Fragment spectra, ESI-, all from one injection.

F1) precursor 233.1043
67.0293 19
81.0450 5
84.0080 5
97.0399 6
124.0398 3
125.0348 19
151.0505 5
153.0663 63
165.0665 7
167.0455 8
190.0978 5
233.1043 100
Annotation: Formula C11H14N4O2, ion [M-H]-. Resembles Cyclo(his-pro) (O=C1NC(Cc2cnc[nH]2)C(=O)N2CCCC12) but not peak for peak; possibly an isomer. Class: Organic acids and derivatives / Carboxylic acids and derivatives. tR 126 s. Energy setting: 57.

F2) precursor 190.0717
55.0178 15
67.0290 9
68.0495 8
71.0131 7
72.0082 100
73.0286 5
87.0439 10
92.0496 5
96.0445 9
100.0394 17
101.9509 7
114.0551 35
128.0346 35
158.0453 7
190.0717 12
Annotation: Ion C7H12NO5-, likely [M-H]- of C7H13NO5; structure open. Class: Carboxylic acids and derivatives. Confidence 0.99. tR 128 s. Energy setting: 57.
Ranked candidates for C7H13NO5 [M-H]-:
COC(=O)C(C)NC(CO)C(=O)O (in silico): 7%
COC(=O)C(CO)NC(C)C(=O)O (in silico): 3%
none of these: 90%

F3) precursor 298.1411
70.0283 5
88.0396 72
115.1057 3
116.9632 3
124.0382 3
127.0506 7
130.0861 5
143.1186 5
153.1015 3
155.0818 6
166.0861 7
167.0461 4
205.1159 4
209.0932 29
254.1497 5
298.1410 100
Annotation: Composition C13H20N3O5-; not identified further. Confidence 1.00. tR 128 s. Energy setting: 57.

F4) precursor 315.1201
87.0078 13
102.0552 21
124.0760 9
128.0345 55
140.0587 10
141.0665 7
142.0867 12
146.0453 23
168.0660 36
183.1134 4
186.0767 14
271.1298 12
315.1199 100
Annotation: Composition C13H19N2O7-; not identified further. Class: Carboxylic acids and derivatives. Confidence 1.00. tR 127 s. Energy setting: 57.

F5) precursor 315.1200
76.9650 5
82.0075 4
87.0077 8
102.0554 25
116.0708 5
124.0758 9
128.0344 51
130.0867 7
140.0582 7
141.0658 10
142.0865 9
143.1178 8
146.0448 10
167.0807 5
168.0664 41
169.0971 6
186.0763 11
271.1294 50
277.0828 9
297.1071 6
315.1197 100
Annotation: Ion C13H19N2O7-, likely [M-H]- of C13H20N2O7; structure open. Confidence 0.97. tR 133 s. Energy setting: 57.
Ranked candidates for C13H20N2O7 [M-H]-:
CC(=O)C(=O)NC(C(=O)NC(CCC(=O)O)C(=O)O)C(C)C (in silico): 11%
none of these: 89%

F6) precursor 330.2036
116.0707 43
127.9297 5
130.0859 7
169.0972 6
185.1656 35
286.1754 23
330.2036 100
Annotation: Ion C15H28N3O5-, likely [M-H]- of C15H29N3O5; structure open. Confidence 0.99. tR 142 s. Energy setting: 57.
Ranked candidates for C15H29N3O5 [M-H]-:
Thr-Leu-Val, CC(C)CC(NC(=O)C(N)C(C)O)C(=O)NC(C(=O)O)C(C)C: 15%
Thr-Ile-Val, CCC(C)C(NC(=O)C(N)C(C)O)C(=O)NC(C(=O)O)C(C)C: 13%
none of these: 72%

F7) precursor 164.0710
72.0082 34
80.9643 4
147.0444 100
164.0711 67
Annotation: Composition C9H10NO2-; not identified further. Confidence 1.00. tR 136 s. Energy setting: 57.

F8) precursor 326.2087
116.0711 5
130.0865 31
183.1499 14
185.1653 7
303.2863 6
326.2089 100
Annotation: Ion C16H28N3O4-, likely [M-H]- of C16H29N3O4; structure open. Confidence 0.98. tR 127 s. Energy setting: 57.
Ranked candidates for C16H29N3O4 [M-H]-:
Diprotin B, CC(C)CC(NC(=O)C1CCCN1C(=O)C(N)C(C)C)C(=O)O: 12%
CCC(C)C(NC(=O)C1CCCN1C(=O)C(N)C(C)C)C(=O)O: 4%
none of these: 84%

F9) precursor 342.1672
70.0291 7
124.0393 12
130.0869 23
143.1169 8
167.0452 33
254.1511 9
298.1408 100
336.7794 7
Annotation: Ion C15H24N3O6-, likely [M-H]- of C15H25N3O6; structure open. Confidence 0.97. tR 128 s. Energy setting: 57.
Ranked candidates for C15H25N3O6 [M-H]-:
CCC(C)C(NC(=O)C(NC(=O)C1CCC(=O)N1)C(C)O)C(=O)O (in silico): 6%
CC(C)CC(NC(=O)C(NC(=O)C1CCC(=O)N1)C(C)O)C(=O)O (in silico): 5%
none of these: 89%

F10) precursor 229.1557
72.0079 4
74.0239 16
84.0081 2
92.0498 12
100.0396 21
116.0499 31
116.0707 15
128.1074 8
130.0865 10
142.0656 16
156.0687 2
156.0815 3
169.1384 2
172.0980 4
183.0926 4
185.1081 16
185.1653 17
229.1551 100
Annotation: Ion C11H21N2O3-, likely [M-H]- of C11H22N2O3; structure open. Confidence 0.98. tR 130 s. Energy setting: 57.
Ranked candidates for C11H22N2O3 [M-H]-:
Valylleucine, CC(C)CC(NC(=O)C(N)C(C)C)C(=O)O: 10%
ValylIsoleucine, CCC(C)C(NC(=O)C(N)C(C)C)C(=O)O: 6%
2-(3-aminopentanoylamino)-4-methylpentanoic acid, CCC(N)CC(=O)NC(CC(C)C)C(=O)O: 3%
none of these: 81%

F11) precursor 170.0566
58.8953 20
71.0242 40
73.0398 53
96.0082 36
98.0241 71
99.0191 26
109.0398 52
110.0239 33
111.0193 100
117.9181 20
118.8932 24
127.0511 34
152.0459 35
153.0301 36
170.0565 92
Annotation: Composition C6H8N3O3-; not identified further. Class: Carboxylic acids and derivatives. Possibly formed in the source. Confidence 1.00. tR 124 s. Energy setting: 57.

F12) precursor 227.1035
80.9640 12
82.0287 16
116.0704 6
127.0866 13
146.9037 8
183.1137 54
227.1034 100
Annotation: Composition C10H15N2O4-; not identified further. Class: Carboxylic acids and derivatives. Confidence 1.00. tR 126 s. Energy setting: 57.

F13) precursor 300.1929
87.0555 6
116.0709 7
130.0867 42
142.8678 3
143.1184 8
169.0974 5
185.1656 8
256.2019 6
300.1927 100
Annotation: Ion C14H26N3O4-, likely [M-H]- of C14H27N3O4; structure open. Confidence 1.00. tR 138 s. Energy setting: 57.
Ranked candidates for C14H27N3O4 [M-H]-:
Ala-Val-Leu, CC(C)CC(NC(=O)C(NC(=O)C(C)N)C(C)C)C(=O)O: 23%
Ala-Val-Ile, CCC(C)C(NC(=O)C(NC(=O)C(C)N)C(C)C)C(=O)O: 17%
none of these: 60%

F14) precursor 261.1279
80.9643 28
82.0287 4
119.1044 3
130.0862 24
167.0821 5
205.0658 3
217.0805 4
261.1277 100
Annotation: Tentative composition C11H21N2O3S-. Confidence 0.64. tR 126 s. Energy setting: 57.
Ranked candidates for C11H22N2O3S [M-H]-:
methionylisoleucine, CCC(C)C(NC(=O)C(N)CCSC)C(=O)O: 15%
Met-Leu, CSCCC(N)C(=O)NC(CC(C)C)C(=O)O: 7%
none of these: 78%

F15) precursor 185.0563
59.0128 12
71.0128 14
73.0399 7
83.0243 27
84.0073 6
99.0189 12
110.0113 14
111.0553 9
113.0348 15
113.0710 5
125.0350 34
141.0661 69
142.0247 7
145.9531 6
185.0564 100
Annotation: Composition C7H9N2O4-; not identified further. Class: Carboxylic acids and derivatives. Confidence 1.00. tR 135 s. Energy setting: 57.

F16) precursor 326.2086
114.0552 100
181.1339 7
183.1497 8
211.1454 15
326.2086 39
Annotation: Ion C16H28N3O4-, likely [M-H]- of C16H29N3O4; structure open. Class: Carboxylic acids and derivatives. Confidence 0.99. tR 140 s. Energy setting: 57.

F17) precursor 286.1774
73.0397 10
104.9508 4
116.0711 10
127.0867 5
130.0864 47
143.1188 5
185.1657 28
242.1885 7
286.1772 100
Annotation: Ion C13H24N3O4-, likely [M-H]- of C13H25N3O4; structure open. Confidence 0.98. tR 140 s. Energy setting: 57.
Ranked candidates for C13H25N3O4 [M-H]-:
Gly-Val-Leu, CC(C)CC(NC(=O)C(NC(=O)CN)C(C)C)C(=O)O: 5%
Gly-Val-Ile, CCC(C)C(NC(=O)C(NC(=O)CN)C(C)C)C(=O)O: 5%
none of these: 90%

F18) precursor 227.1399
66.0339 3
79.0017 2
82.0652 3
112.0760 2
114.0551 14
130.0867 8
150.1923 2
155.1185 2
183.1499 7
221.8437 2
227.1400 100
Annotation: Ion C11H19N2O3-, likely [M-H]- of C11H20N2O3; structure open. Confidence 0.98. tR 139 s. Energy setting: 57.
Ranked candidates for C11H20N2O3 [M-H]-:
Leucylproline, CC(C)CC(N)C(=O)N1CCCC1C(=O)O: 30%
H-Ile-Pro-OH, CCC(C)C(N)C(=O)N1CCCC1C(=O)O: 18%
none of these: 52%

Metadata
Acquired on: Thermo Q Exactive HF hybrid Orbitrap
Treatment: Tramadolhydrochloride
Dose: 20 µM
Material: bacterial growth medium
Run type: medium control
Medium: Brain Heart Infusion
Sample: sample source: bacterial growth media
Project: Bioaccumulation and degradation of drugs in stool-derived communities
